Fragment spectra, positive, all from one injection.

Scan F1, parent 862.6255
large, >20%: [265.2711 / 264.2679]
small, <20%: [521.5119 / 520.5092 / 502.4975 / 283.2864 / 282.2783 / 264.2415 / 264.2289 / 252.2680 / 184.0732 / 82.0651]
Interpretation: Hex2Cer 18:1;O2/16:0, C46H87NO13, [M+H]+ (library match). Double-bond positions are not determined. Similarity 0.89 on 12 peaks. RT 369 s.
Peak formulas, by exact mass: 520.5092: C34H66NO2+; 502.4975: C34H64NO+; 282.2783: C18H36NO+; 264.2679: C18H34N+; 252.2680: C17H34N+; 82.0651: C5H8N+

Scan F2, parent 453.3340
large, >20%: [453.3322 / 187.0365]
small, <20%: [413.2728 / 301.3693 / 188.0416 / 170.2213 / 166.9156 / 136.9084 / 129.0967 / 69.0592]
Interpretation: Not annotated. RT 374 s.

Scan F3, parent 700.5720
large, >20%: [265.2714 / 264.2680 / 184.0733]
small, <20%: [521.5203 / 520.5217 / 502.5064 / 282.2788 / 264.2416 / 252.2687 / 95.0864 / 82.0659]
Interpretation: hexosylceramide; HexCer 18:1;O2/16:0; C40H77NO8; [M+H]+. Double-bond positions are not determined. RT 379 s.
Peak formulas, by exact mass: 282.2788: C18H36NO+; 264.2680: C18H34N+; 252.2687: C17H34N+

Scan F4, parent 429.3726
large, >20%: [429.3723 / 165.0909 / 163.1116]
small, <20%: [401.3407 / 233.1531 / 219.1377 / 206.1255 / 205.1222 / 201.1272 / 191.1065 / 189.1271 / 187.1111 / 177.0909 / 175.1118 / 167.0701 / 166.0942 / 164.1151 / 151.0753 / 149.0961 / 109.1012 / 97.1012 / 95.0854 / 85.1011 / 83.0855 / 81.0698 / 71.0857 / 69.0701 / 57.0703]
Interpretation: Composition C29H49O2+; not identified further. Likely class: Prenol lipids. RT 382 s.
Peak formulas, by exact mass: 429.3723: C29H49O2+ precursor; 219.1377: C14H19O2+; 205.1222: C13H17O2+; 191.1065: C12H15O2+; 177.0909: C11H13O2+; 175.1118: C12H15O+; 165.0909: C10H13O2+; 163.1116: C11H15O+; 149.0961: C10H13O+; 95.0854: C7H11+; 85.1011: C6H13+; 81.0698: C6H9+; 71.0857: C5H11+; 57.0703: C4H9+

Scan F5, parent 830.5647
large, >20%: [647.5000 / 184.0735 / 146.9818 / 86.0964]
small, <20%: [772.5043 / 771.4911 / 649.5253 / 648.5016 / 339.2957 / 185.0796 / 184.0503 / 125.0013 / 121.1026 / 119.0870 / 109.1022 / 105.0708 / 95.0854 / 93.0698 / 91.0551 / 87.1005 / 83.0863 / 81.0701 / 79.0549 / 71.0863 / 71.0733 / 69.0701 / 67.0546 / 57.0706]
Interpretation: Composition C46H82NNaO8P+; not identified further. Likely class: Glycerophospholipids. RT 386 s.
Peak formulas, by exact mass: 771.4911: C43H73NaO8P+; 146.9818: C2H5NaO4P+; 95.0854: C7H11+; 93.0698: C7H9+; 91.0551: C7H7+; 86.0964: C5H12N+; 81.0701: C6H9+; 79.0549: C6H7+; 69.0701: C5H9+; 67.0546: C5H7+

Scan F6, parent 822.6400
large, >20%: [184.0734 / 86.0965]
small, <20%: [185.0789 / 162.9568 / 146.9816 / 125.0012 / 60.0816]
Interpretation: C48H89NO7P+; most likely C48H88NO7P as [M+H]+. No structure assigned. Likely class: Glycerophospholipids. RT 393 s.
Peak formulas, by exact mass: 184.0734: C5H15NO4P+; 86.0965: C5H12N+

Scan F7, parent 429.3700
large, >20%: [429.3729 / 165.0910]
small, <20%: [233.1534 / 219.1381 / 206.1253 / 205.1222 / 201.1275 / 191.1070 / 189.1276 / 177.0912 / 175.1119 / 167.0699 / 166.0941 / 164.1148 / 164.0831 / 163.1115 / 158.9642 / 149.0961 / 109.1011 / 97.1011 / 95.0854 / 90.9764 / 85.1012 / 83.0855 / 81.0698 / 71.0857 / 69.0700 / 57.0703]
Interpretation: Composition C29H49O2+; not identified further. RT 402 s.
Peak formulas, by exact mass: 429.3729: C29H49O2+ precursor; 219.1381: C14H19O2+; 205.1222: C13H17O2+; 191.1070: C12H15O2+; 177.0912: C11H13O2+; 175.1119: C12H15O+; 165.0910: C10H13O2+; 164.0831: C10H12O2+•; 163.1115: C11H15O+; 149.0961: C10H13O+; 95.0854: C7H11+; 85.1012: C6H13+; 71.0857: C5H11+; 57.0703: C4H9+
Possible structures for C29H48O2 [M+H]+ (probability): Cc1c(C)c2c(c(C)c1O)CCC(C)(C=CCC(C)CCCC(C)CCCC(C)C)O2 (0.26); other (0.74)

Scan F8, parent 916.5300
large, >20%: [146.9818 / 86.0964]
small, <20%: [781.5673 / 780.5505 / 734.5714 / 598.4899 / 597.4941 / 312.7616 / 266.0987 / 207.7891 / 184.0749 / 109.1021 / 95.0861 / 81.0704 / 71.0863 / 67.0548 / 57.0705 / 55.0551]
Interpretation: No annotation. RT 403 s.

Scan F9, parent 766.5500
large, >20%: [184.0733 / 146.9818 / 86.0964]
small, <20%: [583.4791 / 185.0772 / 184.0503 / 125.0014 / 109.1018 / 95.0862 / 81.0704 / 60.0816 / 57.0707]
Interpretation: Unassigned. RT 405 s.

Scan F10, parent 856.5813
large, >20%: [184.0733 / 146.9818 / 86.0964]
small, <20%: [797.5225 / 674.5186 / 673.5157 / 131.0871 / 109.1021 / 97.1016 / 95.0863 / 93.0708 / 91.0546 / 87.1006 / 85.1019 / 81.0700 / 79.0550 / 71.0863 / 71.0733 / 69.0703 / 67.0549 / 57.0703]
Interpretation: Lipid PC 40:6 (C48H84NO8P, [M+Na]+); chains and positions are not fixed. RT 410 s.
Peak formulas, by exact mass: 146.9818: C2H5NaO4P+; 95.0863: C7H11+; 93.0708: C7H9+; 91.0546: C7H7+; 86.0964: C5H12N+; 81.0700: C6H9+; 79.0550: C6H7+; 71.0863: C5H11+; 67.0549: C5H7+; 57.0703: C4H9+

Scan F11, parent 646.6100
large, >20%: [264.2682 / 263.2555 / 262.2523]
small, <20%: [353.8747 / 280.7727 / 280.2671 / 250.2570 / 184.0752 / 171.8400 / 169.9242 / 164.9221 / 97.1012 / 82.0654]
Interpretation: C42H80NO3+; most likely C42H79NO3 as [M+H]+. No structure assigned. Likely class: Sphingolipids. RT 412 s.
Peak formulas, by exact mass: 264.2682: C18H34N+; 262.2523: C18H32N+

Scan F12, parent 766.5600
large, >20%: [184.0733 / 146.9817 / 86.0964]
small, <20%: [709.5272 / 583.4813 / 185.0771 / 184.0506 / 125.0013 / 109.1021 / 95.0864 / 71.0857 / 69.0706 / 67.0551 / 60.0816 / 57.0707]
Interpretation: Not annotated. RT 416 s.

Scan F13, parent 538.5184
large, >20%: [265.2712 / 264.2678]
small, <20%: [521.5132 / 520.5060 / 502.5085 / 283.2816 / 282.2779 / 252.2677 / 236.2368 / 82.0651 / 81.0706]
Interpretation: Head-group and chain ions give ceramide: Cer 18:1;O2/16:0, C34H67NO3, [M+H]+. Double-bond positions are not determined. RT 419 s.
Peak formulas, by exact mass: 282.2779: C18H36NO+; 264.2678: C18H34N+; 252.2677: C17H34N+; 236.2368: C16H30N+; 82.0651: C5H8N+

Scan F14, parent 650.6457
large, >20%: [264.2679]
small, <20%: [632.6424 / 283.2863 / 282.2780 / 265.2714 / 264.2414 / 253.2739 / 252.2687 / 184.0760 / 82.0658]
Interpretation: Cer 18:1;O2/24:0, C42H83NO3, [M+H]+; ceramide by its class-specific fragments. RT 432 s.
Peak formulas, by exact mass: 282.2780: C18H36NO+; 264.2679: C18H34N+; 252.2687: C17H34N+

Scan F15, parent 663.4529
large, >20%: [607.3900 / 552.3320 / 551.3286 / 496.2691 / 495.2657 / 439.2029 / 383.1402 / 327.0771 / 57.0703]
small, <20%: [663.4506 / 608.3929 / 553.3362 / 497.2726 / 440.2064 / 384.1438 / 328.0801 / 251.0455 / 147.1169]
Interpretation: C42H63O4P, seen as [M+H]+. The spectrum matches Tris(2,4-di-tert-butylphenyl)phosphate, CC(C)(C)c1ccc(OP(=O)(Oc2ccc(C(C)(C)C)cc2C(C)(C)C)Oc2ccc(C(C)(C)C)cc2C(C)(C)C)c(C(C)(C)C)c1 (MSI level 2). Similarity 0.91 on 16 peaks. RT 435 s.
Peak formulas, by exact mass: 663.4506: C42H64O4P+ precursor; 607.3900: C38H56O4P+; 551.3286: C34H48O4P+; 495.2657: C30H40O4P+; 439.2029: C26H32O4P+; 383.1402: C22H24O4P+; 327.0771: C18H16O4P+

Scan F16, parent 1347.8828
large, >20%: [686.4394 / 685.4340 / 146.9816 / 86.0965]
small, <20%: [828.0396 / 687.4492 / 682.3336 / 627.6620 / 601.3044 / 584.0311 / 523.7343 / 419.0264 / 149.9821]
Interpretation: Unassigned. RT 436 s.

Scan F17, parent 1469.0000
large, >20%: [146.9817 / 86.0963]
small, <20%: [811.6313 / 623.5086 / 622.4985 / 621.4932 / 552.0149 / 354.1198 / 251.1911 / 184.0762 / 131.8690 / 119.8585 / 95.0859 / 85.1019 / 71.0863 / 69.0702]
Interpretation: No confident match or formula. RT 437 s.

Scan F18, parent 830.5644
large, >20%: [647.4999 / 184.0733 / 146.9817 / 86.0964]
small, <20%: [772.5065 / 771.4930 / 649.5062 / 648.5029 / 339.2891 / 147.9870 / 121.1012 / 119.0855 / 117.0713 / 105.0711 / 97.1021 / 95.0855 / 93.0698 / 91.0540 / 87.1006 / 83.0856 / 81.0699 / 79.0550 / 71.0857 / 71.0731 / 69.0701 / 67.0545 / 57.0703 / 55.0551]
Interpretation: C46H82NNaO8P+; most likely C46H82NO8P as [M+Na]+. No structure assigned. RT 438 s.
Peak formulas, by exact mass: 771.4930: C43H73NaO8P+; 146.9817: C2H5NaO4P+; 95.0855: C7H11+; 93.0698: C7H9+; 91.0540: C7H7+; 86.0964: C5H12N+; 81.0699: C6H9+; 69.0701: C5H9+; 67.0545: C5H7+

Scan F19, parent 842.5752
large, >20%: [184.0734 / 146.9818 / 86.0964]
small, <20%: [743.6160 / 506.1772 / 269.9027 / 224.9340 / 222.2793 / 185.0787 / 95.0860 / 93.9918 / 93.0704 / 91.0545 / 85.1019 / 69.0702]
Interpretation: Unknown. RT 450 s.

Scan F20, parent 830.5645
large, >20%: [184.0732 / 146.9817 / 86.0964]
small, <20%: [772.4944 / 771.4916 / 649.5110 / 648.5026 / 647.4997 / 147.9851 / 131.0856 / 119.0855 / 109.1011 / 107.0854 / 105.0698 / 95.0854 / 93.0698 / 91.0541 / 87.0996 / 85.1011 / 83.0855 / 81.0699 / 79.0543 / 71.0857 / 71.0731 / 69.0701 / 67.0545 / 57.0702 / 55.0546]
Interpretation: C46H82NNaO8P+; most likely C46H82NO8P as [M+Na]+. No structure assigned. RT 459 s.
Peak formulas, by exact mass: 771.4916: C43H73NaO8P+; 146.9817: C2H5NaO4P+; 95.0854: C7H11+; 93.0698: C7H9+; 91.0541: C7H7+; 86.0964: C5H12N+; 81.0699: C6H9+; 79.0543: C6H7+; 67.0545: C5H7+; 57.0702: C4H9+

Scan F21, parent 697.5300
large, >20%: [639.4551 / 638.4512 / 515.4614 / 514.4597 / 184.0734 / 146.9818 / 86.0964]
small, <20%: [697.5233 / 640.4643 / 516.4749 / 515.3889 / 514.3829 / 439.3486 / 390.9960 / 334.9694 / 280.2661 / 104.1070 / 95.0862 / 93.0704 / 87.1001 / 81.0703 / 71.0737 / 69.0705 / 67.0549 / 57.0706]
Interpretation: Lipid SM 32:1;O2 (C37H75N2O6P, [M+Na]+); chains and positions are not fixed. RT 462 s.
Peak formulas, by exact mass: 697.5233: C37H75N2NaO6P+ precursor; 638.4512: C34H66NNaO6P+; 515.3889: C29H56O5P+; 146.9818: C2H5NaO4P+; 104.1070: C5H14NO+; 86.0964: C5H12N+

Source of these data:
Organism or sample type: Homo sapiens
Instrument: Q Exactive
Preparation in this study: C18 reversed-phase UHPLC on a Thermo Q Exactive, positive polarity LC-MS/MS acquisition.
Method: C18 RP-UHPLC, positive mode, Q Exactive
Material: blood plasma
Study: ONR HumanStudy
